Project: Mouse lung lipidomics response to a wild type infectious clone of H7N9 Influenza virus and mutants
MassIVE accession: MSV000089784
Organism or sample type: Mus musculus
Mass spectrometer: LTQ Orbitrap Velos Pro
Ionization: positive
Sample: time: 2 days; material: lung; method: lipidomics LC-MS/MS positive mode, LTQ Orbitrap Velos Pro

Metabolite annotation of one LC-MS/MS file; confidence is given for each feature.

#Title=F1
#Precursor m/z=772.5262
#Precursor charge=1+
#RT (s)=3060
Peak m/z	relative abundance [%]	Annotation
385.275	100	C25H37O3+
184.074	47	C5H15NO4P+
388.262	26	C20H39NO4P+
290.285	17	C20H36N+
91.055	13	C7H7+
93.070	12	C7H9+
119.086	11	C9H11+
131.086	10	C10H11+
105.070	10	C8H9+
95.086	9	C7H11+
107.086	8	C8H11+
133.101	8	C10H13+
121.101	7	C9H13+
117.070	7	C9H9+
145.101	7	C11H13+
185.077	6
147.117	5	C11H15+
159.117	5	C12H15+
109.102	4	C8H13+
129.070	4
135.117	4
161.133	3
Composition C45H75NO7P+; not identified further.

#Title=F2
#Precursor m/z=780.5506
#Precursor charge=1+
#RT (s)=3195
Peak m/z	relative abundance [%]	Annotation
597.486	100
146.982	67	C2H5NaO4P+
721.479	48	C39H71NaO8P+ (C3H9N lost)
575.504	34
184.073	33
780.553	24	precursor
465.238	4	C23H39NaO6P+
Likely formula C42H80NO8P ([M+Na]+, ion C42H80NNaO8P+).

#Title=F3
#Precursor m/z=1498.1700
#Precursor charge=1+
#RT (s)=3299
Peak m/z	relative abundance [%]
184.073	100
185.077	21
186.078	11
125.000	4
Not annotated.

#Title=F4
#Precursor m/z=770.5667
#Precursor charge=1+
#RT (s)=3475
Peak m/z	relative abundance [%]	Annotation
184.073	100	C5H15NO4P+
629.550	50	C41H73O4+
341.305	20	C21H41O3+
95.086	6	C7H11+
109.101	4	C8H13+
146.982	4
93.070	3
107.086	3
Composition C43H81NO8P+; not identified further.

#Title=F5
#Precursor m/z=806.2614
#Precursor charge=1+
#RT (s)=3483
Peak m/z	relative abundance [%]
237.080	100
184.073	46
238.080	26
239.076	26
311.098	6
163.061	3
Unassigned.

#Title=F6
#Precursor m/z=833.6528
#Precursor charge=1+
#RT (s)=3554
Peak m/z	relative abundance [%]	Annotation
650.586	100
774.580	28	C44H82NNaO6P+ (C3H9N lost)
146.982	11	C2H5NaO4P+
Likely formula C47H91N2O6P ([M+Na]+, ion C47H91N2NaO6P+). Class: Sphingolipids.

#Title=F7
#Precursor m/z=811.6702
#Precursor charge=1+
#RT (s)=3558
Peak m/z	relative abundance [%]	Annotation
184.016	100	C7H7NO3P+
751.540	31
752.569	30
793.696	22
628.599	5
627.528	4
Lipid SM 42:3;O2 (C47H91N2O6P, [M+H]+); chains and positions are not fixed. This ion alone may not settle the call.

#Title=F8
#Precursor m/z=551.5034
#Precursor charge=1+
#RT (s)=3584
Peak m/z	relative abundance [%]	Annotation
551.504	100	precursor
95.086	74	C7H11+
109.101	50	C8H13+
239.237	33	C16H31O+
123.117	27	C9H15+
97.101	22	C7H13+
137.133	13	C10H17+
111.117	7	C8H15+
221.227	6	C16H29+
151.148	6	C11H19+
125.133	4	C9H17+
165.164	3	C12H21+
495.267	3
Composition C35H67O4+; not identified further.

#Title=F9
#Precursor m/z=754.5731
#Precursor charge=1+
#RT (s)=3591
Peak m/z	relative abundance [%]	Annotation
294.316	100	C20H40N+
95.086	96	C7H11+
363.290	85	C23H39O3+
93.070	67	C7H9+
146.982	66
391.321	58	C25H43O3+
121.102	57	C9H13+
109.102	47	C8H13+
107.086	45	C8H11+
266.285	40	C18H36N+
135.117	38	C10H15+
392.294	33
91.055	33	C7H7+
119.086	30	C9H11+
131.086	27	C10H11+
105.070	26	C8H9+
120.967	23
129.055	22	C6H9O3+
149.133	21	C11H17+
145.102	20	C11H13+
97.102	19	C7H13+
123.117	18	C9H15+
Composition C43H81NO7P+; not identified further. Class: Glycerophospholipids.

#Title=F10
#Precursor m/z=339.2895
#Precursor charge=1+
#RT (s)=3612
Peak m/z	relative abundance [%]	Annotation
339.290	100	precursor
95.086	27	C7H11+
121.101	22	C9H13+
135.117	22	C10H15+
97.102	21	C7H13+
109.101	19	C8H13+
149.133	11	C11H17+
265.253	9	C18H33O+ (C3H6O2 lost)
107.086	9	C8H11+
111.117	8	C8H15+
93.070	8	C7H9+
247.242	7	C18H31+ (C3H8O3 lost)
123.117	6	C9H15+
163.148	5	C12H19+
111.081	4	C7H11O+
97.065	4	C6H9O+
139.112	4	C9H15O+
125.096	4	C8H13O+
153.128	3	C10H17O+
137.133	3	C10H17+
165.164	3	C12H21+
177.164	2	C13H21+
Composition C21H39O3+; not identified further.

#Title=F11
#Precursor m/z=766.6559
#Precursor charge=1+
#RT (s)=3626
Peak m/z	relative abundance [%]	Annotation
264.269	100	C18H34N+
252.269	11	C17H34N+
282.280	11	C18H36NO+
184.074	9
588.609	5	C40H78NO+
604.604	3
Likely formula C46H89NO8 ([M+H-H2O]+, ion C46H88NO7+).

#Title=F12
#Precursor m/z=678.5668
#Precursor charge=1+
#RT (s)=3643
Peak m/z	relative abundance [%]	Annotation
381.300	100	C23H41O4+
407.316	82	C25H43O4+
379.285	42	C23H39O4+
573.487	41	C37H65O4+
95.086	25	C7H11+
263.237	19	C18H31O+
109.101	18	C8H13+
121.101	16	C9H13+
123.117	14	C9H15+
135.117	13	C10H15+
184.073	13	C9H12O4+•
237.221	11	C16H29O+
601.519	11	C39H69O4+ (C2H7NO2 lost)
245.227	9	C18H29+
149.132	9	C11H17+
137.133	8	C10H17+
97.101	7	C7H13+
265.253	7	C18H33O+
163.148	6	C12H19+
161.132	6	C12H17+
93.070	5	C7H9+
219.211	5	C16H27+
Likely formula C41H72O6 ([M+NH4]+, ion C41H76NO6+).

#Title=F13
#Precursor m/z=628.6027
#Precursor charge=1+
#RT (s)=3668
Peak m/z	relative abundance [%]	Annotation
262.254	100	C18H32N+
264.269	86	C18H34N+
263.257	59
265.272	56
280.264	23	C18H34NO+
282.280	21	C18H36NO+
250.253	12	C17H32N+
281.267	12
252.269	11	C17H34N+
283.283	11
611.597	8
628.602	8	precursor
251.257	7
253.272	6
95.086	6	C7H11+
109.101	4	C8H13+
121.101	4
610.593	4
[M+H-H2O]+ of Cer 42:3;O2, C42H79NO3 (rule-based lipid annotation).

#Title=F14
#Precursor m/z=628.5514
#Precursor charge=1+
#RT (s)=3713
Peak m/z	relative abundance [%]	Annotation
355.285	100	C21H39O4+
383.317	40	C23H43O4+
523.473	29	C33H63O4+
239.237	11	C16H31O+
95.086	11	C7H11+
109.102	8	C8H13+
551.504	8	C35H67O4+ (C2H7NO2 lost)
211.206	7	C14H27O+
262.254	6	C18H32N+
123.117	5	C9H15+
97.101	4
264.269	3
137.133	3
Likely formula C37H70O6 ([M+NH4]+, ion C37H74NO6+). Class: Glycerolipids.

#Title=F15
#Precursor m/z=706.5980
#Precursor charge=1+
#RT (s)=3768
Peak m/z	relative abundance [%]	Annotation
184.074	100
409.332	80	C25H45O4+
407.317	74	C25H43O4+
601.520	47	C39H69O4+
435.348	27	C27H47O4+
573.489	20	C37H65O4+
263.238	12	C18H31O+
265.253	8	C18H33O+
95.086	7	C7H11+
109.102	6	C8H13+
123.117	4	C9H15+
135.117	4	C10H15+
245.227	4	C18H29+
121.102	4
Level 3: TG 40:3 | C43H76O6 | [M+NH4]+.

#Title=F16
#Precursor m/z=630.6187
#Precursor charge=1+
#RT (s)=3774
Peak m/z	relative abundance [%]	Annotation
264.269	100	C18H34N+
282.280	21	C18H36NO+
252.269	13	C17H34N+
612.609	4
Likely formula C42H81NO3 ([M+H-H2O]+, ion C42H80NO2+).

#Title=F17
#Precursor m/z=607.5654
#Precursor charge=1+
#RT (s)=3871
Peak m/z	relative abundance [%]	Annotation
95.086	100	C7H11+
607.566	98	precursor
109.101	70	C8H13+
97.101	47	C7H13+
123.117	38	C9H15+
111.117	26	C8H15+
267.269	20	C18H35O+
137.133	18	C10H17+
495.266	8
249.258	8	C18H33+
151.148	7	C11H19+
125.133	5	C9H17+
165.164	4
Composition C39H75O4+; not identified further.

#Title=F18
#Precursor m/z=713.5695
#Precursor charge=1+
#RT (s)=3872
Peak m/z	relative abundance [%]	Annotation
713.570	100	precursor
409.332	15	C25H45O4+
431.314	12	C25H44NaO4+
603.535	10
625.517	6	C39H70NaO4+ (C4H8O2 lost)
575.504	6
457.329	6	C27H46NaO4+
435.347	6
597.486	5	C37H66NaO4+
411.347	5	C25H47O4+
433.329	3	C25H46NaO4+
265.253	2	C18H33O+
95.086	1	C7H11+
109.102	1	C8H13+
135.117	1	C10H15+
121.102	1	C9H13+
123.117	1	C9H15+
99.081	1	C6H11O+
97.101	1	C7H13+
239.238	1	C16H31O+
149.133	1
263.237	1
Tentative composition C43H78NaO6+.

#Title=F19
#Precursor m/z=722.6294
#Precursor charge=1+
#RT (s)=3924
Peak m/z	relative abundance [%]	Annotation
423.348	100	C26H47O4+
425.363	97	C26H49O4+
603.535	86	C39H71O4+
421.332	83	C26H45O4+
184.074	35
95.086	29	C7H11+
409.332	26	C25H45O4+
435.347	22	C27H47O4+
109.101	20	C8H13+
617.551	19	C40H73O4+
265.253	18	C18H33O+
123.117	17	C9H15+
263.237	16	C18H31O+
589.521	14	C38H69O4+
121.101	13	C9H13+
97.101	9	C7H13+
135.117	9	C10H15+
449.363	9	C28H49O4+
137.133	8	C10H17+
149.133	7	C11H17+
111.117	7	C8H15+
407.317	6	C25H43O4+
triacylglycerol; TG 41:2; C44H80O6; [M+NH4]+.

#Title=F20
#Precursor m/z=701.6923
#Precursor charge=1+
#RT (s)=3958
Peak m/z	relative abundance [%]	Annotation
364.358	100	C24H46NO+
381.385	38	C24H49N2O+
363.375	28	C24H47N2+
Composition C46H89N2O2+; not identified further.

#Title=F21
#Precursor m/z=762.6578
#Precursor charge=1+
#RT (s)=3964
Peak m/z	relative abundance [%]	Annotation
184.074	100
465.395	29	C29H53O4+
463.379	25	C29H51O4+
601.520	17	C39H69O4+
491.410	12	C31H55O4+
95.086	8	C7H11+
109.102	7	C8H13+
573.489	6	C37H65O4+
127.112	6	C8H15O+
135.117	6	C10H15+
263.237	5	C18H31O+
100.112	5	C6H14N+
121.102	4	C9H13+
265.253	4	C18H33O+
575.505	4
123.117	3
Level 3: TG 44:3 | C47H84O6 | [M+NH4]+.

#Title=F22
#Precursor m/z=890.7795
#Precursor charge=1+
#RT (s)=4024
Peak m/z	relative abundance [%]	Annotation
617.515	100	C39H69O5+
591.499	100	C37H67O5+
577.519	77	C37H69O4+
575.504	41	C37H67O4+
95.086	40	C7H11+
603.535	35	C39H71O4+
109.101	32	C8H13+
593.514	27	C37H69O5+
279.232	24	C18H31O2+
121.101	20	C9H13+
135.117	20	C10H15+
265.253	19	C18H33O+
123.117	18	C9H15+
147.117	16	C11H15+
97.101	15	C7H13+
137.133	11	C10H17+
261.221	10	C18H29O+
149.133	10	C11H17+
263.237	9	C18H31O+
184.073	9
100.112	9
545.456	9	C35H61O4+
Composition C55H104NO7+; not identified further.

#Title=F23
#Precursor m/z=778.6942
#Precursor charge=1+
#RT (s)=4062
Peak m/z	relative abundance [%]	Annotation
479.410	100	C30H55O4+
654.617	47
603.535	42	C39H71O4+
95.086	34	C7H11+
109.102	21	C8H13+
481.426	20	C30H57O4+
265.253	20	C18H33O+
575.504	17	C37H67O4+
135.117	16	C10H15+
141.128	16	C9H17O+
121.101	16	C9H13+
123.117	15	C9H15+
507.442	15	C32H59O4+
505.426	14	C32H57O4+
97.101	11	C7H13+
146.982	10
149.133	8	C11H17+
533.457	8	C34H61O4+
493.426	7	C31H57O4+
519.441	7	C33H59O4+
561.489	7	C36H65O4+
247.242	7	C18H31+
triacylglycerol; TG 45:2; C48H88O6; [M+NH4]+.

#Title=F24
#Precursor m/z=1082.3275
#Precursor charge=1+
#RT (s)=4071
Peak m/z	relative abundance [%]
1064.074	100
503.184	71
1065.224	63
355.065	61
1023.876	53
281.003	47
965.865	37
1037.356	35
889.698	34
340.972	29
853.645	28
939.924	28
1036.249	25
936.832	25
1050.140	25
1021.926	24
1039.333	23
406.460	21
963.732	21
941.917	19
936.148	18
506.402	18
Unknown.

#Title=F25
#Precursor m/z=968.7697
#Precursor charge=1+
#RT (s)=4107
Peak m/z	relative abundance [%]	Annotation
623.505	100	C41H67O4+
131.086	46	C10H11+
91.055	45	C7H7+
95.086	43	C7H11+
117.070	35	C9H9+
119.086	35	C9H11+
93.070	34	C7H9+
105.070	33	C8H9+
145.102	31	C11H13+
133.101	30	C10H13+
109.102	26	C8H13+
129.070	22	C10H9+
121.101	22	C9H13+
313.274	22	C19H37O3+
107.086	22	C8H11+
159.117	21	C12H15+
143.086	18	C11H11+
157.101	18	C12H13+
171.117	18	C13H15+
147.117	16	C11H15+
293.227	15	C22H29+
161.132	14	C12H17+
[M+NH4]+ of TG 60:12, C63H98O6 (rule-based lipid annotation).
